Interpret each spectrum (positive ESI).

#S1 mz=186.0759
55.9349 [5], 57.0341 [7] (C3H5O+), 84.0444 [5] (C4H6NO+), 84.9598 [41], 85.0285 [100] (C4H5O2+), 99.0442 [6] (C5H7O2+ loss of C3H5NO2), 102.9702 [8], 114.0550 [73] (C5H8NO2+ loss of C3H4O2), 118.9675 [7], 119.9752 [15], 126.0550 [55] (C6H8NO2+ loss of C2H4O2), 127.0392 [12] (C6H7O3+ loss of C2H5NO), 143.9974 [6], 144.0656 [8] (C6H10NO3+ loss of C2H2O), 145.0494 [10] (C6H9O4+ loss of C2H3N), 163.9403 [7], 168.0660 [5] (C8H10NO3+ loss of H2O), 186.0762 [63] (precursor).
-> Ion formula C8H12NO4+; adduct and structure open. (p = 0.99). RT 229 s.

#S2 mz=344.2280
87.0441 [6] (C4H7O2+), 89.0598 [100] (C4H9O2+), 131.0701 [3], 133.0859 [66], 177.1122 [14] (C8H17O4+), 239.1494 [3], 327.2010 [27] (C14H31O8+ loss of NH3).
-> C14H30O8, seen as [M+NH4]+; assigned to heptaethylene glycol, OCCOCCOCCOCCOCCOCCOCCO. (p = 0.96). RT 235 s.
Ranked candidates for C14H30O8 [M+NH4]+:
  heptaethylene glycol, OCCOCCOCCOCCOCCOCCOCCO: 96%
  none of these: 4%

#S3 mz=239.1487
73.0287 [13] (C3H5O2+), 87.0441 [3], 89.0597 [100] (C4H9O2+), 107.0702 [4], 133.0859 [39], 151.0969 [3], 177.1122 [5] (C8H17O4+ loss of C2H6O2), 195.1226 [11] (C8H19O5+ loss of C2H4O), 239.1488 [6] (precursor).
-> Ion formula C10H23O6+; adduct and structure open. Class: Organooxygen compounds. May be an in-source fragment. (p = 1.00). RT 237 s.

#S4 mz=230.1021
56.0499 [4] (C3H6N+), 57.0339 [5] (C3H5O+), 69.0339 [8] (C4H5O+), 81.0336 [3] (C5H5O+), 98.0600 [10] (C5H8NO+), 99.0438 [7] (C5H7O2+), 104.0705 [51] (C4H10NO2+), 108.0443 [2], 126.0549 [14] (C6H8NO2+), 132.0655 [13] (C5H10NO3+ loss of C5H6O2), 144.0653 [3] (C6H10NO3+ loss of C4H6O2), 148.0866 [4], 182.0812 [4] (C9H12NO3+ loss of CH4O2), 184.0969 [8] (C9H14NO3+ loss of CH2O2), 200.0919 [10] (C9H14NO4+ loss of CH2O), 202.1074 [14] (C9H16NO4+ loss of CO), 212.0918 [29] (C10H14NO4+ loss of H2O), 230.1024 [100] (precursor).
-> Ion formula C10H16NO5+; adduct and structure open. (p = 0.99). RT 233 s.

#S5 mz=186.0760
84.9597 [33], 85.0285 [100] (C4H5O2+), 88.0214 [5], 99.0441 [6] (C5H7O2+ loss of C3H5NO2), 102.9704 [8], 114.0549 [73] (C5H8NO2+ loss of C3H4O2), 116.9519 [7], 117.9595 [6], 117.9796 [7], 118.9678 [8], 119.9752 [20], 126.0549 [53] (C6H8NO2+ loss of C2H4O2), 127.0389 [10] (C6H7O3+ loss of C2H5NO), 143.9965 [5], 144.0652 [6] (C6H10NO3+ loss of C2H2O), 145.0498 [8] (C6H9O4+ loss of C2H3N), 162.0072 [5], 186.0760 [64] (precursor).
-> Ion formula C8H12NO4+; adduct and structure open. (p = 0.99). RT 240 s.

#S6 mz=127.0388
69.0338 [3], 81.0336 [36] (C5H5O+ loss of CH2O2), 84.9597 [5], 109.0284 [100] (C6H5O2+ loss of H2O), 110.0316 [4], 127.0389 [13] (precursor).
-> Ion formula C6H7O3+; adduct and structure open. (p = 1.00). RT 237 s.

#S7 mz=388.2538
87.0443 [5] (C4H7O2+), 89.0597 [100] (C4H9O2+), 133.0859 [63], 177.1121 [18] (C8H17O4+), 283.1753 [2], 327.2011 [2], 371.2277 [19] (C16H35O9+ loss of NH3).
-> C16H34O9, seen as [M+NH4]+; assigned to Octaethylene glycol, OCCOCCOCCOCCOCCOCCOCCOCCO. Class: Organooxygen compounds. (p = 0.91). RT 241 s.
Ranked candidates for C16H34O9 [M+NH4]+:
  Octaethylene glycol, OCCOCCOCCOCCOCCOCCOCCOCCO: 91%
  none of these: 9%

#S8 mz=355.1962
73.0286 [85] (C3H5O2+), 89.0597 [100] (C4H9O2+), 117.0547 [2], 133.0859 [54], 177.1124 [7] (C8H17O4+), 283.1747 [3], 308.8999 [4], 327.2004 [4] (C14H31O8+ loss of CO).
-> Ion C15H31O9+, likely [M+H]+ of C15H30O9; structure open. (p = 0.98). RT 236 s.
Ranked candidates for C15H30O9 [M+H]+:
  O=COCCOCCOCCOCCOCCOCCOCCO (in silico): 22%
  none of these: 78%

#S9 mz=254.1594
59.0496 [2], 73.0287 [6] (C3H5O2+), 80.9480 [7], 82.9451 [4], 87.0441 [100] (C4H7O2+), 131.0702 [16] (C6H11O3+), 195.1382 [5], 219.1236 [9] (C10H19O5+ loss of H2O + NH3).
-> Ion formula C10H24NO6+; adduct and structure open. (p = 1.00). RT 238 s.

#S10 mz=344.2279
87.0442 [4] (C4H7O2+), 89.0597 [100] (C4H9O2+), 90.0628 [2], 133.0859 [59], 177.1122 [15] (C8H17O4+), 239.1491 [2], 283.1734 [3], 327.2010 [25] (C14H31O8+ loss of NH3), 328.2059 [3].
-> C14H30O8, seen as [M+NH4]+; assigned to heptaethylene glycol, OCCOCCOCCOCCOCCOCCOCCO. (p = 0.96). RT 245 s.
Ranked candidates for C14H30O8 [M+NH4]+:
  heptaethylene glycol, OCCOCCOCCOCCOCCOCCOCCO: 96%
  none of these: 4%

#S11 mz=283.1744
73.0286 [12], 87.0442 [5] (C4H7O2+), 89.0598 [100] (C4H9O2+), 90.0631 [2], 133.0859 [45], 177.1122 [6] (C8H17O4+), 239.1491 [15] (C10H23O6+ loss of C2H4O), 267.1436 [2], 283.1747 [4] (precursor).
-> Putatively Hexaethylene glycol (C12H26O7, [M+H]+): OCCOCCOCCOCCOCCOCCO Stereochemistry is not determined. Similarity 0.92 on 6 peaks. RT 239 s.

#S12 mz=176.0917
56.0499 [9] (C3H6N+), 57.0338 [4], 59.0496 [7] (C3H7O+), 74.9311 [4], 76.9281 [3], 86.0600 [3], 87.0441 [94] (C4H7O2+ loss of C3H7NO2), 88.0473 [8], 104.0705 [46] (C4H10NO2+ loss of C3H4O2), 118.0863 [9] (C5H12NO2+ loss of C2H2O2), 128.0706 [17] (C6H10NO2+ loss of CH4O2), 130.0863 [3], 134.8865 [3], 135.9261 [7], 148.0968 [100] (C6H14NO3+ loss of CO), 153.9371 [20], 158.0813 [35] (C7H12NO3+ loss of H2O), 176.0931 [26] (precursor).
-> Ion formula C7H14NO4+; adduct and structure open. (p = 0.95). RT 241 s.

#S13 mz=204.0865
60.0448 [94] (C2H6NO+), 68.0498 [22] (C4H6N+), 84.0445 [16] (C4H6NO+), 85.0285 [12] (C4H5O2+), 96.0443 [82] (C5H6NO+), 97.0284 [57] (C5H5O2+), 110.0600 [17] (C6H8NO+ loss of C2H6O4), 113.9639 [9], 114.0550 [100] (C5H8NO2+ loss of C3H6O3), 126.0549 [45] (C6H8NO2+ loss of C2H6O3), 127.0390 [8] (C6H7O3+ loss of C2H7NO2), 131.9743 [6], 138.0549 [25] (C7H8NO2+ loss of CH6O3), 144.0656 [8] (C6H10NO3+ loss of C2H4O2), 156.0659 [8] (C7H10NO3+ loss of CH4O2), 168.0654 [19] (C8H10NO3+ loss of 2 H2O), 186.0759 [12] (C8H12NO4+ loss of H2O), 204.0868 [85] (precursor).
-> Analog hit: Glucosamine | NC1C(O)OC(CO)C(O)C1O | [M+H-H2O]+ | delta +42.0106 | +C2H2O. That gives C8H14NO5+. Probably an acetyl group added; the site is not known. The link is tentative. RT 234 s.

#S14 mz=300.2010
87.0441 [5] (C4H7O2+), 89.0597 [100] (C4H9O2+), 133.0859 [52], 177.1120 [15], 239.1494 [3], 282.2788 [15], 283.1747 [37] (C12H27O7+ loss of NH3).
-> C12H26O7, seen as [M+NH4]+; assigned to Hexaethylene glycol, OCCOCCOCCOCCOCCOCCO. (p = 0.94). RT 239 s.
Ranked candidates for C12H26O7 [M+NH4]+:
  Hexaethylene glycol, OCCOCCOCCOCCOCCOCCO: 94%
  none of these: 6%

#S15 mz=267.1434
73.0286 [90] (C3H5O2+), 80.9479 [4], 87.0441 [4], 89.0597 [100] (C4H9O2+), 133.0858 [49], 151.0967 [4] (C6H15O4+), 177.1126 [4] (C8H17O4+ loss of C3H6O3), 195.1227 [7] (C8H19O5+ loss of C3H4O2), 239.1493 [12] (C10H23O6+ loss of CO).
-> Ion C11H23O7+, likely [M+H]+ of C11H22O7; structure open. (p = 0.99). RT 244 s.
Ranked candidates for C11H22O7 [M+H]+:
  O=COCCOCCOCCOCCOCCO (in silico): 22%
  none of these: 78%

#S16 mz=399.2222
71.0859 [4] (C5H11+), 73.0287 [100] (C3H5O2+), 80.9483 [4], 87.0445 [5] (C4H7O2+), 89.0597 [95] (C4H9O2+), 101.0599 [4], 129.0550 [4] (C6H9O3+), 133.0859 [44], 177.1118 [9] (C8H17O4+), 327.2013 [4].
-> Ion C17H35O10+, likely [M+H]+ of C17H34O10; structure open. (p = 0.93). RT 238 s.
Ranked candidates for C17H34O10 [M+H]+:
  O=COCCOCCOCCOCCOCCOCCOCCOCCO (in silico): 17%
  O=C(O)CCOCCOCCOCCOCCOCCOCCOCCO: 15%
  none of these: 68%

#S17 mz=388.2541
80.9480 [2], 87.0442 [5] (C4H7O2+), 89.0597 [100] (C4H9O2+), 90.0631 [2], 133.0859 [63], 177.1121 [18] (C8H17O4+), 221.1386 [2], 283.1753 [3], 327.2021 [3], 371.2277 [16] (C16H35O9+ loss of NH3).
-> C16H34O9, seen as [M+NH4]+; assigned to Octaethylene glycol, OCCOCCOCCOCCOCCOCCOCCOCCO. Class: Organooxygen compounds. (p = 0.90). RT 230 s.
Ranked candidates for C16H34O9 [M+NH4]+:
  Octaethylene glycol, OCCOCCOCCOCCOCCOCCOCCOCCO: 90%
  none of these: 10%

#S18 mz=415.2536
73.0286 [7], 87.0440 [6] (C4H7O2+), 89.0597 [100] (C4H9O2+), 107.0700 [2] (C4H11O3+), 119.0854 [3], 131.0703 [2] (C6H11O3+), 133.0648 [11], 133.0859 [57], 177.1122 [11] (C8H17O4+), 371.2277 [2] (C16H35O9+ loss of C2H4O).
-> C18H38O10, [M+H]+: Nonaethylene glycol or an isomer (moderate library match). OCCOCCOCCOCCOCCOCCOCCOCCOCCO. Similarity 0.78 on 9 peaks. RT 246 s.

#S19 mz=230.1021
56.0499 [5] (C3H6N+), 57.0340 [4] (C3H5O+), 69.0337 [7] (C4H5O+), 81.0336 [3] (C5H5O+), 98.0601 [8] (C5H8NO+), 99.0441 [6] (C5H7O2+), 104.0706 [46] (C4H10NO2+), 126.0549 [15] (C6H8NO2+), 132.0656 [14] (C5H10NO3+ loss of C5H6O2), 148.0869 [5], 151.0393 [3] (C8H7O3+ loss of C2H9NO2), 182.0805 [3] (C9H12NO3+ loss of CH4O2), 184.0970 [8] (C9H14NO3+ loss of CH2O2), 189.1138 [3], 200.0917 [10] (C9H14NO4+ loss of CH2O), 202.1070 [11] (C9H16NO4+ loss of CO), 212.0918 [27] (C10H14NO4+ loss of H2O), 230.1025 [100] (precursor).
-> Ion formula C10H16NO5+; adduct and structure open. (p = 0.99). RT 244 s.

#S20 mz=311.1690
73.0287 [78] (C3H5O2+), 80.9479 [9], 82.9449 [3], 89.0597 [100] (C4H9O2+), 90.0632 [3], 107.0700 [3], 133.0860 [45], 156.0113 [2], 156.0768 [6], 177.1112 [8] (C8H17O4+), 239.1495 [4] (C10H23O6+ loss of C3H4O2), 283.1747 [5] (C12H27O7+ loss of CO).
-> Ion C13H27O8+, likely [M+H]+ of C13H26O8; structure open. (p = 0.98). RT 236 s.
Ranked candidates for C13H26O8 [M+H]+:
  O=COCCOCCOCCOCCOCCOCCO: 58%
  O=C(O)CCOCCOCCOCCOCCOCCO: 3%
  none of these: 39%

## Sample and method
Mass spectrometer: Q Exactive
Method: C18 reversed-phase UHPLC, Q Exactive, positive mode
Run type: blank
Title: EMP 500 Metabolomics
